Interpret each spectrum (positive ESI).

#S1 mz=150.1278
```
150.1276|100% = C10H16N+ (precursor)
91.0546|91% = C7H7+ (loss of C3H9N)
92.0579|8%
128.0191|4%
100.0246|2%
```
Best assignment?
Composition C10H16N+; not identified further. Likely class: Benzene and substituted derivatives. Confidence 1.00. Eluted at 40 s.

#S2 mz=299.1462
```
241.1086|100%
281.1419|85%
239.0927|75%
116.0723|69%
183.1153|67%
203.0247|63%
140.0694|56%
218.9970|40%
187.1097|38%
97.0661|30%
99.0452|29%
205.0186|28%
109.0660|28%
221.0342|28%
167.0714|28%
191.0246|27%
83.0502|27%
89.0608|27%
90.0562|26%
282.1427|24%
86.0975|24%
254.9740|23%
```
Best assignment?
No annotation. Eluted at 53 s.

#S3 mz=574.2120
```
181.0493|100% = C9H9O4+
495.2405|11%
182.0527|11%
199.0598|9% = C9H11O5+
325.0909|8% = C15H17O8+
137.0596|7% = C8H9O2+
343.1022|7% = C15H19O9+
179.0699|5% = C10H11O3+
147.0439|5% = C9H7O2+
197.0807|4% = C10H13O4+
155.0701|4% = C8H11O3+
140.0468|2%
```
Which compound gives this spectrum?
Likely formula C25H32O14 ([M+NH4]+, ion C25H36NO14+). Confidence 0.98. Eluted at 130 s.

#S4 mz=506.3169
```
89.0601|100% = C4H9O2+
133.0859|88% = C6H13O3+
489.2895|25% = C21H45O12+ (loss of NH3)
177.1119|19% = C8H17O4+
145.0858|17% = C7H13O3+
101.0600|17% = C5H9O2+
87.0445|10% = C4H7O2+
303.0859|10%
189.1118|8% = C9H17O4+
490.2932|7%
195.1224|7% = C8H19O5+
151.0389|7% = C8H7O3+
134.0892|6%
239.1480|6% = C10H23O6+
459.1130|4%
181.0495|4%
375.0919|4%
90.0644|3%
215.1312|3%
99.0454|3%
123.0457|3%
447.3555|3%
```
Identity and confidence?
Likely formula C21H44O12 ([M+NH4]+, ion C21H48NO12+). Confidence 0.97. Eluted at 130 s.
Candidates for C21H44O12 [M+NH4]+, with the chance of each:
0.06 OCCOCCOCCOCCOCCOCC(O)COCCOCCOCCOCCO (in silico)
0.06 OCCOCCOCCOCCOCCOCCOCC(O)COCCOCCOCCO (in silico)
0.88 other

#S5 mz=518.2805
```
99.0444|100% = C5H7O2+
117.0548|26% = C5H9O3+
103.0393|25% = C4H7O3+
437.2375|15% = C20H37O10+ (loss of CH7NO3)
89.0602|14% = C4H9O2+
161.0808|14% = C7H13O4+
103.0757|12% = C5H11O2+
133.0858|10% = C6H13O3+
87.0446|8% = C4H7O2+
205.1068|8% = C9H17O5+
425.2373|8% = C19H37O10+ (loss of C2H7NO3)
455.2478|7% = C20H39O11+ (loss of CH5NO2)
100.0478|6%
147.1017|4%
438.2410|3%
141.0546|3%
249.1337|3%
399.1267|3%
131.0701|3%
181.0491|3%
177.1125|2%
151.0389|2%
```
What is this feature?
Likely formula C21H40O13 ([M+NH4]+, ion C21H44NO13+). Confidence 0.94. Eluted at 148 s.

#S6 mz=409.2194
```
409.2196|100% = C20H34NaO7+ (precursor)
391.2093|12% = C20H32NaO6+ (loss of H2O)
392.2122|3%
103.0393|3% = C4H7O3+
89.0601|3% = C4H9O2+
99.0445|3% = C5H7O2+
95.0506|2%
125.0962|2% = C8H13O+
123.0806|2% = C8H11O+
109.0650|2% = C7H9O+
167.0701|2% = C9H11O3+
393.2288|2%
133.0860|2% = C6H13O3+
107.0858|1% = C8H11+
153.0907|1% = C9H13O2+
373.1981|1%
149.0982|1%
85.0661|1%
165.0905|1% = C10H13O2+
119.0857|1% = C9H11+
83.0496|1% = C5H7O+
163.1137|1%
```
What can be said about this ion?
Likely formula C20H34O7 ([M+Na]+, ion C20H34NaO7+). Confidence 0.90. Eluted at 165 s.

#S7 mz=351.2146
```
351.2138|100% = C18H32NaO5+ (precursor)
95.0860|4% = C7H11+
99.0445|4% = C5H7O2+
107.0858|3% = C8H11+
93.0704|3% = C7H9+
123.0805|3% = C8H11O+
81.0705|3% = C6H9+
333.2107|3%
109.1016|3% = C8H13+
109.0650|3% = C7H9O+
119.0857|2% = C9H11+
121.1011|2% = C9H13+
133.1026|2%
125.0962|2% = C8H13O+
135.0803|2% = C9H11O+
147.1167|2% = C11H15+
167.1067|2% = C10H15O2+
165.0906|2% = C10H13O2+
183.1018|2% = C10H15O3+
97.0650|2% = C6H9O+
149.0957|2% = C10H13O+
151.1120|2% = C10H15O+
```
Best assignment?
Composition C18H32NaO5+; not identified further. Another ion of the same compound would help confirm this. Confidence 0.97. Eluted at 247 s.

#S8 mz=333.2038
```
333.2027|100% = C18H30NaO4+ (precursor)
93.0703|23% = C7H9+
95.0859|19% = C7H11+
81.0705|16% = C6H9+
111.0807|12% = C7H11O+
316.2845|12%
109.1014|11% = C8H13+
107.0860|11% = C8H11+
125.0962|11% = C8H13O+
137.0612|10%
121.1013|10% = C9H13+
123.0808|10% = C8H11O+
317.2154|9%
167.0705|9% = C9H11O3+
109.0649|8% = C7H9O+
223.0970|8%
91.0545|8% = C7H7+
151.1115|8% = C10H15O+
83.0861|8% = C6H11+
85.0652|8% = C5H9O+
99.0809|8% = C6H11O+
135.0803|7% = C9H11O+
```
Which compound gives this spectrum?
Composition C18H30NaO4+; not identified further. Another ion of the same compound would help confirm this. Confidence 0.97. Eluted at 277 s.

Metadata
Listed for the study as a whole: Homo sapiens, environmental samples
Instrument: Orbitrap (Q-Exactive)
Study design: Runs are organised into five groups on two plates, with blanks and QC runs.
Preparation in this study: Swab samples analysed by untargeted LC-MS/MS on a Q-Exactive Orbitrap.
Run details: material: swab
